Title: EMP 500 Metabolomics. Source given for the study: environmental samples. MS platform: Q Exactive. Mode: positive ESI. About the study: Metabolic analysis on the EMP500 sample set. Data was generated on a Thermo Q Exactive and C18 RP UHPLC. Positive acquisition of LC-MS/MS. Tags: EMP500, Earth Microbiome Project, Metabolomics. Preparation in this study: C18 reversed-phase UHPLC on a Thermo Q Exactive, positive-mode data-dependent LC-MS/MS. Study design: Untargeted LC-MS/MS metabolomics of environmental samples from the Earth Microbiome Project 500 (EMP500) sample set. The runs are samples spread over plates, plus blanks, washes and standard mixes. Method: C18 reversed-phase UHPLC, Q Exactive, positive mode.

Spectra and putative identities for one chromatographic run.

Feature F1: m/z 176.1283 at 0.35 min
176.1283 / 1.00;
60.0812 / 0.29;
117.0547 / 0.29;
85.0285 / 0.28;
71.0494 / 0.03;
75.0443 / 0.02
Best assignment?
Ion formula C8H18NO3+; adduct and structure open.
Annotated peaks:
  60.0812: C3H10N+
  71.0494: C4H7O+
  75.0443: C3H7O2+
  85.0285: C4H5O2+
  117.0547: C5H9O3+
  176.1283: C8H18NO3+ (precursor)

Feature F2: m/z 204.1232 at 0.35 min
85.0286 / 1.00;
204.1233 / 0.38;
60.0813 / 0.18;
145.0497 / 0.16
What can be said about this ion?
Ion formula C9H18NO4+; adduct and structure open. Class: Carboxylic acids and derivatives.
Annotated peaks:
  60.0813: C3H10N+
  85.0286: C4H5O2+
  145.0497: C6H9O4+
  204.1233: C9H18NO4+ (precursor)

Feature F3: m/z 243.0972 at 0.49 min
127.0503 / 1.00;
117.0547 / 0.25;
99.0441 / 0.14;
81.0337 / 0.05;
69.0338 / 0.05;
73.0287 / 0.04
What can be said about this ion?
Putatively Thymidine (C10H14N2O5, [M+H]+): Cc1cn(C2CC(O)C(CO)O2)c(=O)[nH]c1=O. (Nucleosides, nucleotides, and analogues / Pyrimidine nucleosides).
Annotated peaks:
  69.0338: C4H5O+
  73.0287: C3H5O2+
  81.0337: C5H5O+
  99.0441: C5H7O2+
  117.0547: C5H9O3+
  127.0503: C5H7N2O2+

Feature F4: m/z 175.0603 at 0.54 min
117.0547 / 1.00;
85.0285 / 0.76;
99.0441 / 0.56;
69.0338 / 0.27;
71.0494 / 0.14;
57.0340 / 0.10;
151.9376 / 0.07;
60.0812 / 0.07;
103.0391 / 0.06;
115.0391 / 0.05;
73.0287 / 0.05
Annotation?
Ion formula C7H11O5+; adduct and structure open.
Annotated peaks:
  57.0340: C3H5O+
  69.0338: C4H5O+
  71.0494: C4H7O+
  73.0287: C3H5O2+
  85.0285: C4H5O2+
  99.0441: C5H7O2+
  103.0391: C4H7O3+
  115.0391: C5H7O3+
  117.0547: C5H9O3+

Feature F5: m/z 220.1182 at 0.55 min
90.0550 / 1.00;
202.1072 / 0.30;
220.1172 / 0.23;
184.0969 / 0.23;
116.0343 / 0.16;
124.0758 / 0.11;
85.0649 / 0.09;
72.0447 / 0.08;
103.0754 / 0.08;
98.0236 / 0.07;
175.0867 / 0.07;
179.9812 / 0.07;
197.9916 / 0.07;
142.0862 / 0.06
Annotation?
Putatively pantothenic acid (C9H17NO5, [M+H]+): C(=O)(NCCC(=O)O)C(O)C(C)(C)CO. Belongs to Organic oxygen compounds / Organooxygen compounds.
Annotated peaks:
  72.0447: C3H6NO+
  85.0649: C5H9O+
  90.0550: C3H8NO2+
  98.0236: C4H4NO2+
  103.0754: C5H11O2+
  116.0343: C4H6NO3+
  124.0758: C7H10NO+
  142.0862: C7H12NO2+
  184.0969: C9H14NO3+
  202.1072: C9H16NO4+
  220.1172: C9H18NO5+ (precursor)

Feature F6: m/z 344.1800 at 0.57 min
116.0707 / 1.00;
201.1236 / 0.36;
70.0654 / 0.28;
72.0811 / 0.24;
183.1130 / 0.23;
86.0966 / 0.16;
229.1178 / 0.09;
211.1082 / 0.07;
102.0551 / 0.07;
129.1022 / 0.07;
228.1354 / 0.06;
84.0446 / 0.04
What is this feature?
Ion C15H26N3O6+, likely [M+H]+ of C15H25N3O6; structure open. Class: Carboxylic acids and derivatives.
Annotated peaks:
  70.0654: C4H8N+
  72.0811: C4H10N+
  84.0446: C4H6NO+
  86.0966: C5H12N+
  102.0551: C4H8NO2+
  116.0707: C5H10NO2+
  129.1022: C6H13N2O+
  183.1130: C9H15N2O2+
  201.1236: C9H17N2O3+
  211.1082: C10H15N2O3+
  228.1354: C10H18N3O3+
  229.1178: C10H17N2O4+
Ranked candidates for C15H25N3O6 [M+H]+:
  Val-Glu-Pro, CC(C)C(N)C(=O)NC(CCC(=O)O)C(=O)N1CCCC1C(=O)O (0.38)
  Glu-Val-Pro, CC(C)C(NC(=O)C(N)CCC(=O)O)C(=O)N1CCCC1C(=O)O (0.11)
  something else (0.51)

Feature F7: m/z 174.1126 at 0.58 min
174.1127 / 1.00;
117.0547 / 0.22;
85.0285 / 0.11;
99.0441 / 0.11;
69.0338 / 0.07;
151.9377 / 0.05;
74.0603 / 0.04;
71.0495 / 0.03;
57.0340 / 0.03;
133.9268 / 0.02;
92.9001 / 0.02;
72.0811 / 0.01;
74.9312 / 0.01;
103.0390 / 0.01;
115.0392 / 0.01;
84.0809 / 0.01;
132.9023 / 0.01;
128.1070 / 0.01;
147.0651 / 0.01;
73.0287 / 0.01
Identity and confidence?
Best ion formula, uncertain: C8H16NO3+.
Annotated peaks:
  57.0340: C3H5O+
  69.0338: C4H5O+
  71.0495: C4H7O+
  72.0811: C4H10N+
  73.0287: C3H5O2+
  74.0603: C3H8NO+
  84.0809: C5H10N+
  85.0285: C4H5O2+
  99.0441: C5H7O2+
  103.0390: C4H7O3+
  115.0392: C5H7O3+
  117.0547: C5H9O3+
  128.1070: C7H14NO+
  174.1127: C8H16NO3+ (precursor)

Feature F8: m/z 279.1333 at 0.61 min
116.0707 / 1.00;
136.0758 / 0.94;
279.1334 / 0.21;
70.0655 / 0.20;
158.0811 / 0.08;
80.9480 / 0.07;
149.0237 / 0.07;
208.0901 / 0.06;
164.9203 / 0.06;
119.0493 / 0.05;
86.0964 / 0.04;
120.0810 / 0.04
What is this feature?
Level 2: tyrosyl-proline | C14H18N2O4 | [M+H]+ | NC(Cc1ccc(O)cc1)C(=O)N1CCCC1C(=O)O. Class: Carboxylic acids and derivatives.
Annotated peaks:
  70.0655: C4H8N+ pyrrolinium (proline/pyrrolidine immonium)
  86.0964: C5H12N+
  116.0707: C5H10NO2+
  119.0493: C8H7O+
  120.0810: C8H10N+ phenylalanine immonium
  136.0758: C8H10NO+ tyrosine immonium
  149.0237: C8H5O3+
  279.1334: C14H19N2O4+ (precursor)
